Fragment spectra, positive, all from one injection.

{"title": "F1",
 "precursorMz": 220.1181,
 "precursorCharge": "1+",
 "peaks": [[85.065,53,"C5H9O+"],[90.055,999,"C3H8NO2+"],[95.049,31,"C6H7O+"],[98.024,72,"C4H4NO2+"],[103.075,51,"C5H11O2+"],[116.034,164,"C4H6NO3+"],[124.076,148,"C7H10NO+ (loss of C2H8O4)"],[142.087,81,"C7H12NO2+ (loss of C2H6O3)"],[174.113,35,"C8H16NO3+ (loss of CH2O2)"],[184.097,308,"C9H14NO3+ (loss of 2 H2O)"],[202.108,410,"C9H16NO4+ (loss of H2O)"],[220.117,300,"C9H18NO5+ (precursor)"]]}
Annotation: pantothenic acid, C9H17NO5, [M+H]+, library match (level 2). SMILES CC(C)(CO)C(O)C(=O)NCCC(=O)O. Compound class: Organic oxygen compounds / Organooxygen compounds. It comes off at 1.9 min.

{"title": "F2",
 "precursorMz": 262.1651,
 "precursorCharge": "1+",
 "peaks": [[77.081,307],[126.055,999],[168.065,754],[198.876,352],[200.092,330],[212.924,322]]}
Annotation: Unknown. It comes off at 2.1 min.

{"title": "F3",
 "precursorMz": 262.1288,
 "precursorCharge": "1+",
 "peaks": [[82.065,76,"C5H8N+"],[97.065,87,"C6H9O+"],[98.060,75,"C5H8NO+"],[102.055,86,"C4H8NO2+"],[110.060,49,"C6H8NO+"],[115.075,42,"C6H11O2+"],[124.076,50,"C7H10NO+"],[125.060,108,"C7H9O2+"],[126.055,999,"C6H8NO2+"],[130.086,107,"C6H12NO2+"],[142.050,193,"C6H8NO3+"],[142.087,63,"C7H12NO2+"],[144.065,61,"C6H10NO3+"],[150.055,144,"C8H8NO2+"],[152.070,109,"C8H10NO2+"],[153.055,70,"C8H9O3+"],[157.086,101,"C8H13O3+"],[168.066,614,"C8H10NO3+ (loss of C3H10O3)"],[170.081,103,"C8H12NO3+ (loss of C3H8O3)"],[172.097,93,"C8H14NO3+ (loss of C3H6O3)"],[184.097,46,"C9H14NO3+ (loss of C2H6O3)"],[186.076,113,"C8H12NO4+ (loss of C3H8O2)"],[188.092,51,"C8H14NO4+ (loss of C3H6O2)"],[202.106,48],[220.119,385,"C9H18NO5+ (loss of C2H2O)"],[226.106,48],[244.137,49],[245.113,84]]}
Annotation: Composition C11H20NO6+; not identified further. (p = 1.00). It comes off at 2.1 min.

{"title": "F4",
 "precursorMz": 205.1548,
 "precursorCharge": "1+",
 "peaks": [[87.044,30],[99.044,35],[114.092,67,"C6H12NO+ (loss of C3H9NO2)"],[124.076,33],[125.060,277],[128.951,54],[142.086,999,"C7H12NO2+ (loss of C2H9NO)"],[143.070,69],[160.097,207,"C7H14NO3+ (loss of C2H7N)"],[163.940,65]]}
Annotation: Composition C9H21N2O3+; not identified further. (p = 1.00). It comes off at 2.2 min.

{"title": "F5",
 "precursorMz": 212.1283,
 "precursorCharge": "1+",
 "peaks": [[83.049,60,"C5H7O+"],[84.081,332,"C5H10N+"],[85.065,999,"C5H9O+"],[89.060,115],[100.076,284,"C5H10NO+"],[105.034,39],[106.037,59],[111.045,59,"C6H7O2+"],[118.865,33],[124.076,36],[125.923,35],[128.071,46,"C6H10NO2+ (loss of C5H8O)"],[149.060,46,"C9H9O2+ (loss of C2H9NO)"],[150.063,114],[152.071,32],[166.086,58,"C9H12NO2+ (loss of C2H6O)"],[167.070,65,"C9H11O3+ (loss of C2H7N)"],[176.107,59,"C11H14NO+ (loss of 2 H2O)"],[184.133,242,"C10H18NO2+ (loss of CO)"],[194.081,78],[194.118,135,"C11H16NO2+ (loss of H2O)"],[195.065,43],[195.123,104],[212.126,399,"C11H18NO3+ (precursor)"]]}
Annotation: Composition C11H18NO3+; not identified further. (p = 1.00). It comes off at 2.3 min.

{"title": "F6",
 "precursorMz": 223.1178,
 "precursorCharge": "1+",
 "peaks": [[89.060,41,"C4H9O2+"],[99.044,999,"C5H7O2+"],[117.055,73,"C5H9O3+"],[120.081,60],[149.023,105],[164.040,61],[166.086,46],[177.055,33],[177.112,74,"C8H17O4+ (loss of CH2O2)"],[205.107,149,"C9H17O5+ (loss of H2O)"],[205.133,101],[223.115,185]]}
Annotation: Ion C9H19O6+, likely [M+H]+ of C9H18O6; structure open. (p = 0.95). It comes off at 2.5 min.
Chance of each structure for C9H18O6 [M+H]+: 2-[2-(2-hydroxyethoxy)ethoxy]ethyl 2-hydroxypropanoate, CC(O)C(=O)OCCOCCOCCO (20%); O=C(CCO)OCCOCCOCCO (in silico) (8%); O=C(CCOCCOCCO)OCCO (in silico) (4%); something else (68%)

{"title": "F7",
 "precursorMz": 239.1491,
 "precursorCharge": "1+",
 "peaks": [[89.060,999,"C4H9O2+"],[105.034,57,"C7H5O+"],[133.086,453,"C6H13O3+"],[151.097,35],[163.075,52],[177.112,39],[239.150,110,"C10H23O6+ (precursor)"]]}
Annotation: Composition C10H23O6+; not identified further. Class: Organooxygen compounds. Possibly formed in the source. (p = 1.00). It comes off at 2.6 min.

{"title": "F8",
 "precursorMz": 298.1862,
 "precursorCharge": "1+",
 "peaks": [[87.044,132,"C4H7O2+"],[89.060,305,"C4H9O2+"],[103.039,583,"C4H7O3+"],[103.075,46,"C5H11O2+"],[121.086,225,"C5H13O3+"],[131.070,222,"C6H11O3+"],[133.086,413,"C6H13O3+"],[147.065,114,"C6H11O4+"],[151.097,53,"C6H15O4+"],[207.123,439,"C9H19O5+ (loss of C3H9NO2)"],[235.118,292,"C10H19O6+ (loss of C2H9NO)"],[253.129,999,"C10H21O7+ (loss of C2H7N)"],[280.119,33]]}
Annotation: Ion C12H28NO7+, likely [M+NH4]+ of C12H24O7; structure open. Class: Carboxylic acids and derivatives. (p = 0.97). It comes off at 2.6 min.
Chance of each structure for C12H24O7 [M+NH4]+: CCOC(=O)COCCOCCOCCOCCO (48%); something else (52%)

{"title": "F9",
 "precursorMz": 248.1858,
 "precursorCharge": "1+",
 "peaks": [[83.086,61,"C6H11+"],[88.076,70,"C4H10NO+"],[102.091,32,"C5H12NO+"],[106.086,37,"C4H12NO2+"],[109.065,7],[111.080,26,"C7H11O+"],[139.076,9],[141.055,8],[154.123,12,"C9H16NO+ (loss of C3H10O3)"],[167.071,7],[167.107,6],[185.082,9],[186.149,7],[195.065,7],[195.102,7],[198.149,11,"C11H20NO2+ (loss of CH6O2)"],[213.076,6],[216.160,15,"C11H22NO3+ (loss of CH4O)"],[230.083,6],[230.139,9],[230.175,194,"C12H24NO3+ (loss of H2O)"],[248.186,999,"C12H26NO4+ (precursor)"]]}
Annotation: Ion C12H26NO4+, likely [M+H]+ of C12H25NO4; structure open. (p = 0.73). It comes off at 2.8 min.
Chance of each structure for C12H25NO4 [M+H]+: 8-[bis(2-hydroxyethyl)amino]octanoic acid, O=C(O)CCCCCCCN(CCO)CCO (in silico) (17%); something else (83%)

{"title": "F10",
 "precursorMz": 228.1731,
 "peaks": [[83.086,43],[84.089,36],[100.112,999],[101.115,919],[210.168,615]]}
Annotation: Unknown. It comes off at 3.0 min.

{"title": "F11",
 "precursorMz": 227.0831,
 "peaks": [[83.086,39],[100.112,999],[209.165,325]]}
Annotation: Unassigned. It comes off at 3.0 min.

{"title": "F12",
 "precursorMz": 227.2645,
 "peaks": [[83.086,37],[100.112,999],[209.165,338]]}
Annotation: Unassigned. It comes off at 3.0 min.

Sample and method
Source given for the study: environmental samples
Instrument: Q Exactive
Setting: coral reef
Material: reef water dissolved organic matter
Title: Moorea2021 Diel PearlJam Recharge
MassIVE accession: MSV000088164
